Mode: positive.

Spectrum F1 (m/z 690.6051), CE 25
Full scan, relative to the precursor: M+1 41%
81.071:7[C6H9+] 95.086:8[C7H11+] 119.086:6[C9H11+] 121.102:4 133.102:4 147.118:4 171.118:6[C13H15+] 189.165:5[C14H21+] 203.181:16[C15H23+] 269.227:16 287.238:15 361.275:14 369.338:100 655.571:7[C43H75O4+ (loss of H2O + NH3)]
ID: Lipid: DG 20:0_20:4 (C43H76O5, [M+NH4]+). Chain lengths come from the fragments; sn-positions and double-bond positions are open. Eluted at 13.5 min.

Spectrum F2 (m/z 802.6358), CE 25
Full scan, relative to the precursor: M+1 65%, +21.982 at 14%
81.071:3 83.086:3 85.102:2 86.097:4 95.086:4[C7H11+] 97.102:4 109.103:3 111.118:2 123.118:2 184.074:63[C5H15NO4P+] 185.078:5 321.315:5 364.358:2 661.616:100[C43H81O4+ (loss of C2H8NO4P)]
ID: Composition C45H89NO8P+; not identified further. Class: Glycerophospholipids. Confidence 1.00. Eluted at 13.7 min.

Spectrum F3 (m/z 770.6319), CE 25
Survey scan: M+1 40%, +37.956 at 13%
81.071:9[C6H9+] 85.102:16[C6H13+] 91.055:7[C7H7+] 95.086:13[C7H11+] 109.102:7[C8H13+] 113.097:22[C7H13O+] 293.228:7[C22H29+] 311.239:7[C22H31O+] 425.364:100 489.268:13 497.364:26 623.506:20[C41H67O4+ (loss of C7H17NO2)] 722.518:7 752.527:17
ID: [M+NH4]+ of TG 45:6, C48H80O6 (rule-based lipid annotation). Sum composition; the individual chains are not resolved. Eluted at 13.8 min.

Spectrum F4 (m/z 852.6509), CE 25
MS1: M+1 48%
81.071:8[C6H9+] 85.102:4[C6H13+] 95.086:8[C7H11+] 109.102:5[C8H13+] 203.181:8[C15H23+] 330.282:4[C22H36NO+] 425.401:50[C27H53O3+] 551.506:14[C35H67O4+] 579.535:24 668.636:4 669.638:18[C42H86O3P+ (loss of C7H5NO5)] 670.615:5 711.631:100[C47H83O4+ (loss of C2H8NO4P)] 793.631:17
ID: Composition C49H91NO8P+; not identified further. Class: Glycerophospholipids. Confidence 0.99. Eluted at 13.8 min.

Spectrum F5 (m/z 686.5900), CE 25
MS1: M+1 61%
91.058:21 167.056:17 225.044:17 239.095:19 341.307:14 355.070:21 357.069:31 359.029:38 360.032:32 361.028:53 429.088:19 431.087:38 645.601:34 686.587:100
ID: Unknown. Eluted at 14.0 min.

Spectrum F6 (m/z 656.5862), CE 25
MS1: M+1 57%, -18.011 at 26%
81.071:3 83.086:4[C6H11+] 85.102:3 95.087:5[C7H11+] 97.102:3 109.102:4[C8H13+] 123.118:3 239.238:9[C16H31O+] 290.285:2 341.268:2 355.284:2 383.317:100[C23H43O4+] 551.505:35 656.583:7[C39H78NO6+ precursor]
ID: Likely formula C39H74O6 ([M+NH4]+, ion C39H78NO6+). Class: Glycerolipids. Confidence 0.95. Eluted at 14.0 min.

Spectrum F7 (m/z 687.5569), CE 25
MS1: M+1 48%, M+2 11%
81.071:1[C6H9+] 95.086:1[C7H11+] 109.102:1[C8H13+] 171.881:1 359.030:1 361.028:1 383.317:4[C21H44NaO4+] 405.298:4 409.333:6 431.315:7[C25H44NaO4+] 432.093:1 577.522:6 599.504:7[C37H68NaO4+ (loss of C4H8O2)] 687.557:100[C41H76NaO6+ precursor]
ID: Likely formula C41H76O6 ([M+Na]+, ion C41H76NaO6+). Class: Glycerolipids. Confidence 0.97. Eluted at 14.0 min.

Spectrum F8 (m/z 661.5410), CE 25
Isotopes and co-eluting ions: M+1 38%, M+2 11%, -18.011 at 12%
81.071:1[C6H9+] 83.087:1[C6H11+] 85.102:1[C6H13+] 95.087:1[C7H11+] 97.102:1[C7H13+] 109.102:1[C8H13+] 239.239:2[C16H31O+] 383.317:13[C21H44NaO4+] 405.237:1 405.299:13 489.359:1[C28H50NaO5+ (loss of C11H24O)] 551.504:9[C33H68NaO4+ (loss of C6H6O2)] 573.488:8[C35H66NaO4+ (loss of C4H8O2)] 661.546:100[C39H74NaO6+ precursor]
ID: Likely formula C39H74O6 ([M+Na]+, ion C39H74NaO6+). Class: Glycerolipids. Confidence 0.97. Eluted at 14.0 min.

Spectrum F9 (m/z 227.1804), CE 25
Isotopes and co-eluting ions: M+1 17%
83.086:2[C6H11+ (loss of C11H12)] 90.978:2 95.087:1 119.087:2[C9H11+ (loss of C8H12)] 133.102:1 143.086:3[C11H11+ (loss of C6H12)] 145.102:9[C11H13+ (loss of C6H10)] 157.102:33[C12H13+ (loss of C5H10)] 159.118:3[C12H15+ (loss of C5H8)] 171.117:27[C13H15+ (loss of C4H8)] 185.133:9[C14H17+ (loss of C3H6)] 199.149:2 212.156:2 227.180:100[C17H23+ precursor]
ID: Composition C17H23+; not identified further. Confidence 1.00. Eluted at 14.1 min.

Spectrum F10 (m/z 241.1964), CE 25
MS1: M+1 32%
83.087:3[C6H11+ (loss of C12H14)] 95.086:2[C7H11+ (loss of C11H14)] 119.087:3[C9H11+ (loss of C9H14)] 121.102:3[C9H13+ (loss of C9H12)] 133.102:4[C10H13+ (loss of C8H12)] 145.102:3[C11H13+ (loss of C7H12)] 157.102:6[C12H13+ (loss of C6H12)] 159.117:12[C12H15+ (loss of C6H10)] 171.118:42[C13H15+ (loss of C5H10)] 173.134:3[C13H17+ (loss of C5H8)] 185.133:30[C14H17+ (loss of C4H8)] 199.149:11[C15H19+ (loss of C3H6)] 223.170:2 241.196:100[C18H25+ precursor]
ID: Composition C18H25+; not identified further. Confidence 0.99. Eluted at 14.1 min.

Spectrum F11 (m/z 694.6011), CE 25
81.071:5[C6H9+] 83.050:38[C5H7O+] 83.087:4[C6H11+] 95.087:7[C7H11+] 97.102:4 109.102:3 111.118:3 239.239:3 265.254:5[C18H33O+] 395.317:57[C24H43O4+] 421.332:74 577.522:100[C37H69O4+ (loss of C5H11NO2)] 632.639:12 650.640:3
ID: Likely formula C42H76O6 ([M+NH4]+, ion C42H80NO6+). Class: Glycerolipids. Confidence 0.99. Eluted at 14.2 min.

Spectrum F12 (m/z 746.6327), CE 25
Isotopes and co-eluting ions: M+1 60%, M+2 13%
85.102:14[C6H13+] 95.086:15[C7H11+] 109.102:14[C8H13+] 113.097:17[C7H13O+] 119.086:14[C9H11+] 187.133:20 203.180:36[C15H23+] 269.227:17 287.238:16 313.275:18 425.364:100 473.364:28[C30H49O4+] 575.506:29[C37H67O4+ (loss of C9H17NO2)] 599.506:22[C39H67O4+ (loss of C7H17NO2)]
ID: [M+NH4]+ of TG 43:4, C46H80O6 (rule-based lipid annotation). Eluted at 14.2 min.

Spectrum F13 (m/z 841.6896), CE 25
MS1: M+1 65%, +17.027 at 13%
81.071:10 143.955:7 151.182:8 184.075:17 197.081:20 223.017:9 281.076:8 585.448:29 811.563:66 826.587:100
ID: Unknown. Eluted at 14.3 min.

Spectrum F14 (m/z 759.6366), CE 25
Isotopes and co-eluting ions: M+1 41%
79.055:16[C6H7+] 93.071:19[C7H9+] 121.102:9[C9H13+] 149.096:5[C10H13O+] 184.074:100[C5H15NO4P+] 185.078:15 299.063:16 300.063:9 359.029:7 360.029:5 462.366:6 486.367:8 575.507:16 576.509:60
ID: Lipid: SM 38:1;O2 (C43H87N2O6P, [M+H]+). Eluted at 14.3 min.

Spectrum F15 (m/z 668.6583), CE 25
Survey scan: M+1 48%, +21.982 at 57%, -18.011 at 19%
81.071:2 95.087:3 252.269:3 264.270:21 265.254:6[C18H33O+] 282.280:34 300.291:30 310.311:2 318.301:13 328.323:2 368.391:10[C24H50NO+] 632.638:14[C42H82NO2+ (loss of 2 H2O)] 650.647:100[C42H84NO3+ (loss of H2O)] 668.659:14[C42H86NO4+ precursor]
ID: Likely formula C42H85NO4 ([M+H]+, ion C42H86NO4+). Class: Sphingolipids. Confidence 0.96. Eluted at 14.3 min.

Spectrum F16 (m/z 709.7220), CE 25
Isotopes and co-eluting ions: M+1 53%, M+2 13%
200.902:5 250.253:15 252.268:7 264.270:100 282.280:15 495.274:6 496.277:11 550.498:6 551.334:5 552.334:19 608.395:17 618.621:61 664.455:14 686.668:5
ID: No annotation. Eluted at 14.4 min.

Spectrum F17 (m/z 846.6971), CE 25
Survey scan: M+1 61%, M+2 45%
86.097:4[C5H12N+] 125.000:2 184.074:100[C5H15NO4P+] 225.044:2 239.096:3 295.104:1 299.062:1 846.698:8[C48H97NO8P+ precursor]
ID: [M+H]+ of PC 40:0, C48H96NO8P (rule-based lipid annotation). Sum composition; the individual chains are not resolved. Eluted at 14.4 min.

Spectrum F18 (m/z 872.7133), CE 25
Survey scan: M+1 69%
86.097:4[C5H12N+] 125.001:3 184.074:100[C5H15NO4P+] 872.715:9[C50H99NO8P+ precursor]
ID: Likely formula C50H98NO8P ([M+H]+, ion C50H99NO8P+). Confidence 1.00. Eluted at 14.4 min.

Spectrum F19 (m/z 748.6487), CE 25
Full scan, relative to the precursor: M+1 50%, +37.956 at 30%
81.071:14[C6H9+] 85.102:14[C6H13+] 95.086:13[C7H11+] 109.102:13[C8H13+] 113.097:23[C7H13O+] 123.118:8[C9H15+] 135.118:8[C10H15+] 263.238:10 265.253:11 449.365:100[C28H49O4+] 451.380:98 477.396:16[C30H53O4+] 573.489:10 601.521:90[C39H69O4+ (loss of C7H17NO2)]
ID: Lipid: TG 43:3 (C46H82O6, [M+NH4]+). Eluted at 14.5 min.

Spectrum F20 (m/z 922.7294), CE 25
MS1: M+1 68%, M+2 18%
86.097:4[C5H12N+] 125.001:3 184.074:100[C5H15NO4P+] 922.737:13[C54H101NO8P+ precursor]
ID: Lipid PC 46:4 (C54H100NO8P, [M+H]+); chains and positions are not fixed. Confidence 1.00. Eluted at 14.5 min.

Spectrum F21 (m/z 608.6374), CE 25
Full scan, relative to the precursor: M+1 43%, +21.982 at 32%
83.086:3 97.102:4 111.117:2 133.086:1 268.301:100[C18H38N+] 286.311:19 340.311:1 340.359:30[C22H46NO+] 496.275:1 590.529:1 590.626:67[C40H80NO+ (loss of H2O)] 608.639:26[C40H82NO2+ precursor]
ID: Likely formula C40H81NO2 ([M+H]+, ion C40H82NO2+). Class: Fatty Acyls. Confidence 1.00. Eluted at 14.7 min.
Ranked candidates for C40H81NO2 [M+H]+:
  N-[(2S,3R)-3-hydroxyoctadecan-2-yl]docosanamide, CCCCCCCCCCCCCCCCCCCCCC(=O)NC(C)C(O)CCCCCCCCCCCCCCC, p=30%
  CCCCCCCCCCCCCCCCCCCCCC(=O)NC(CO)CCCCCCCCCCCCCCCC (in silico), p=5%
  other, p=65%

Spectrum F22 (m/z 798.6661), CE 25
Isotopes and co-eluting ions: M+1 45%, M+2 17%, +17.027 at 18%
81.071:19[C6H9+] 85.102:7[C6H13+] 93.071:7[C7H9+] 95.086:15[C7H11+] 109.102:9[C8H13+] 119.086:8[C9H11+] 123.118:9[C9H15+] 135.117:7[C10H15+] 141.128:17[C9H17O+] 293.228:8[C22H29+] 311.238:9[C22H31O+] 453.396:100[C28H53O4+] 525.396:30[C34H53O4+] 623.507:26[C41H67O4+ (loss of C9H21NO2)]
ID: Lipid: TG 47:6 (C50H84O6, [M+NH4]+). Only the total of carbons and double bonds is known. Eluted at 14.7 min.

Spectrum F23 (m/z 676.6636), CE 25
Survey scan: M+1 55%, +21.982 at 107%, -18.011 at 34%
110.913:2 215.239:2 252.270:8[C17H34N+] 264.270:100 264.302:3 280.303:5[C19H38N+] 282.280:17 292.301:44 310.311:5 628.643:4 640.639:8 651.802:2 658.653:18[C44H84NO2+ (loss of H2O)]
ID: Fragments are those of a ceramide. Mass fits Cer 44:2;O2, C44H85NO3, as [M+H]+. Eluted at 14.8 min.

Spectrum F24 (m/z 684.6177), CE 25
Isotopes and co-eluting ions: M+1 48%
91.058:5 95.086:5[C7H11+] 99.081:7[C6H11O+] 109.102:4[C8H13+] 167.056:4[C5H11O6+] 225.044:6 239.095:9 239.237:6 299.063:4 355.071:14 359.030:28 411.348:100 429.091:18 551.505:44[C35H67O4+ (loss of C6H15NO2)]
ID: Level 3: TG 38:0 | C41H78O6 | [M+NH4]+. Sum composition; the individual chains are not resolved. Eluted at 14.8 min.

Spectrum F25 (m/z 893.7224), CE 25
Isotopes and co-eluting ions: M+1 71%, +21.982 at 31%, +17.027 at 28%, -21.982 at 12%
81.071:1[C6H9+] 83.087:1[C6H11+] 95.087:1[C7H11+] 291.194:1[C16H28NaO3+] 293.210:2[C16H30NaO3+] 317.210:1[C18H30NaO3+] 319.226:7[C18H32NaO3+] 575.507:1 597.492:1 611.468:6[C37H64NaO5+] 613.486:4 637.483:5[C39H66NaO5+] 639.500:2[C39H68NaO5+] 893.722:100[C55H98NaO7+ precursor]
ID: Tentative composition C55H98NaO7+. Eluted at 14.9 min.

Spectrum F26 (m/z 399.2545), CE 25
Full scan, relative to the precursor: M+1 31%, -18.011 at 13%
95.086:9[C7H11+] 107.086:6[C8H11+] 109.102:6[C8H13+] 135.118:6[C10H15+] 149.133:11[C11H17+] 181.086:8 197.082:100[C10H13O4+] 215.181:6[C16H23+ (loss of C9H12O4)] 237.112:6 349.217:6 353.249:6[C24H33O2+ (loss of CH2O2)] 367.229:18[C24H31O3+ (loss of CH4O)] 381.243:17 399.254:45[C25H35O4+ precursor]
ID: Composition C25H35O4+; not identified further. Confidence 0.98. Eluted at 15.0 min.

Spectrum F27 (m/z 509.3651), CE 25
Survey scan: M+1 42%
81.071:4 95.086:7[C7H11+] 109.102:7[C8H13+] 121.102:4[C9H13+] 123.118:4[C9H15+] 135.118:4[C10H15+] 149.133:7[C11H17+] 163.148:4 177.164:5[C13H21+] 181.086:3 189.165:4 197.082:100[C10H13O4+] 237.113:4[C13H17O4+] 509.364:27[C33H49O4+ precursor]
ID: Tentative composition C33H49O4+. Confidence 0.59. Eluted at 15.0 min.

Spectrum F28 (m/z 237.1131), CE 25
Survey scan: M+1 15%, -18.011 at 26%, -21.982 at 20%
90.977:4 95.086:3[C7H11+ (loss of C6H6O4)] 116.969:9 121.102:3[C9H13+ (loss of C4H4O4)] 131.086:4[C10H11+ (loss of C3H6O4)] 149.097:4[C10H13O+ (loss of C3H4O3)] 173.061:6[C11H9O2+ (loss of C2H8O2)] 177.091:7 195.037:9 195.101:5 205.087:45[C12H13O3+ (loss of CH4O)] 219.211:4 222.089:4 237.113:100[C13H17O4+ precursor]
ID: Composition C13H17O4+; not identified further. Confidence 1.00. Eluted at 15.0 min.

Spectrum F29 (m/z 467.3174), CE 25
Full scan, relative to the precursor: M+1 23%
81.071:6[C6H9+] 95.086:8[C7H11+] 109.102:10[C8H13+] 121.102:6[C9H13+] 135.117:5[C10H15+] 149.133:6[C11H17+] 161.133:5[C12H17+] 181.086:5 197.082:100[C10H13O4+] 215.181:5[C16H23+] 217.195:7 237.113:6 449.308:5[C30H41O3+ (loss of H2O)] 467.314:28[C30H43O4+ precursor]
ID: Composition C30H43O4+; not identified further. Confidence 0.90. Eluted at 15.0 min.

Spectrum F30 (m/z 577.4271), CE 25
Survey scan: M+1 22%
81.071:18[C6H9+] 83.086:11[C6H11+] 85.102:7[C6H13+] 95.086:24[C7H11+] 97.102:9[C7H13+] 109.102:18[C8H13+] 121.102:10[C9H13+] 123.118:11[C9H15+] 135.118:8[C10H15+] 149.133:9[C11H17+] 197.082:100[C10H13O4+] 239.237:8 265.252:8 577.425:28[C38H57O4+ precursor]
ID: Composition C38H57O4+; not identified further. Class: Prenol lipids. Confidence 0.96. Eluted at 15.0 min.

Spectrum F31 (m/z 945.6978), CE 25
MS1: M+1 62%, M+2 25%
95.086:2[C7H11+] 105.074:3 561.377:2 615.498:2 617.456:6[C39H62NaO4+] 643.473:7[C41H64NaO4+] 663.497:3 665.457:3[C43H62NaO4+] 667.471:2 669.490:4[C43H66NaO4+] 689.517:3 787.609:5 803.602:3 945.708:100[C61H94NaO6+ precursor]
ID: Tentative composition C61H94NaO6+. Eluted at 15.0 min.

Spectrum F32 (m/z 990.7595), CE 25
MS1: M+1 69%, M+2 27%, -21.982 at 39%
79.055:41[C6H7+] 81.071:43[C6H9+] 91.055:57[C7H7+] 93.071:50[C7H9+] 95.086:36[C7H11+] 105.071:33[C8H9+] 107.086:32[C8H11+] 117.071:33[C9H9+] 119.086:44[C9H11+] 121.102:38[C9H13+] 131.086:46[C10H11+] 133.102:42[C10H13+] 645.491:100[C43H65O4+] 990.756:36[C65H100NO6+ precursor]
ID: Composition C65H100NO6+; not identified further. Class: Glycerolipids. Confidence 0.99. Eluted at 15.1 min.

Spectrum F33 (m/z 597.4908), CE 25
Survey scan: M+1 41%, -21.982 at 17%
79.055:9[C6H7+] 81.071:26[C6H9+] 93.071:14[C7H9+] 95.086:23[C7H11+] 105.071:6[C8H9+] 107.086:11[C8H11+] 109.102:13[C8H13+] 121.102:15[C9H13+] 123.118:7[C9H15+] 133.102:8[C10H13+] 135.117:10[C10H15+] 161.133:5[C12H17+] 263.237:7 597.490:100[C39H65O4+ precursor]
ID: Composition C39H65O4+; not identified further. Class: Glycerolipids. Confidence 1.00. Eluted at 15.1 min.

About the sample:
Acquired on: Thermo Q Exactive Plus Orbitrap
Sample: method: positive mode, reversed phase C18; run type: pooled QC; chromatography: Reversed phase; ACQUITY UPLC CSH C18 (100 x 2.1mm,1.7um); material: Liver
Project: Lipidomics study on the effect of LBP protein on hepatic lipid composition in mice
